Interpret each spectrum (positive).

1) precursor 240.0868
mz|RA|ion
55.055|1378|C4H7+
72.081|1421|C4H10N+
82.065|469|C5H8N+
83.049|831|C5H7O+
84.081|1548|C5H10N+
96.044|608|C5H6NO+
101.060|2900|C5H9O2+
112.040|492|C5H6NO2+
114.066|950|
126.092|401|C7H12NO+
129.102|467|
130.086|412|
139.087|590|
140.034|9999|C6H6NO3+
140.070|682|C7H10NO2+
148.112|630|
175.123|939|
177.102|426|
194.082|487|C10H12NO3+
195.113|500|
211.145|576|
240.087|3259|precursor
What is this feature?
Ion C11H14NO5+, likely [M+H]+ of C11H13NO5; structure open. Eluted at 23 s.

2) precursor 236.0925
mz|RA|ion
55.055|4355|C4H7+
58.066|9999|C3H8N+
72.081|4445|C4H10N+
83.049|1887|C5H7O+
84.081|5219|C5H10N+
101.060|5786|C5H9O2+
101.107|4152|
102.091|3242|
109.076|3269|
120.081|1763|C8H10N+
123.092|4938|
135.092|3249|
136.076|1662|C8H10NO+
138.055|3296|C7H8NO2+
138.092|1913|C8H12NO+
150.055|1493|C8H8NO2+
175.123|2018|
176.071|5087|C10H10NO2+
192.087|1559|
192.102|3601|C11H14NO2+
220.096|6796|
221.129|1428|
What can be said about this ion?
Ion formula C12H14NO4+; adduct and structure open. Eluted at 30 s.

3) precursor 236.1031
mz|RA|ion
105.070|9999|C8H9+
122.037|721|
137.107|1465|C8H13N2+
190.123|1299|
218.093|7695|C11H12N3O2+
219.095|862|
236.103|8622|precursor
What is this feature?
Ion C11H14N3O3+, likely [M+H]+ of C11H13N3O3; structure open. Eluted at 57 s.

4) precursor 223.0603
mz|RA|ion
50.074|576|
53.985|605|
59.905|606|
63.048|548|
119.049|910|C8H7O+
123.044|1082|C7H7O2+
153.055|853|C8H9O3+
163.039|667|C9H7O3+
177.054|1157|C10H9O3+
177.207|699|
181.051|825|C9H9O4+
193.050|944|C10H9O4+
195.065|9999|C10H11O4+
223.061|4118|precursor
Best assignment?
Ion formula C11H11O5+; adduct and structure open. Eluted at 100 s.

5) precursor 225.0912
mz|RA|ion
55.018|176|C3H3O+
55.055|187|C4H7+
65.092|135|
91.054|217|C7H7+
101.060|192|
103.054|1113|C8H7+
104.062|352|C8H8+•
131.049|2798|C9H7O+
141.070|299|C11H9+
154.078|272|
168.874|158|
171.980|175|
178.078|240|
179.086|1232|C14H11+
182.072|1167|C13H10O+•
197.059|270|C13H9O2+
197.096|1124|C14H13O+
207.081|712|C15H11O+
210.067|949|C14H10O2+•
225.091|9999|precursor
Best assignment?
Ion formula C15H13O2+; adduct and structure open. Eluted at 149 s.

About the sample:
Organism or sample type: Rattus norvegicus
Instrument: Q Exactive
Material: cecum
Method: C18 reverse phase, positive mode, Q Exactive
Extract: 50% MeOH
Setting: site MI
Dataset: CMI - SEED - Cecum Metabolomics
Keywords: rat, cecum, SEED, CMI
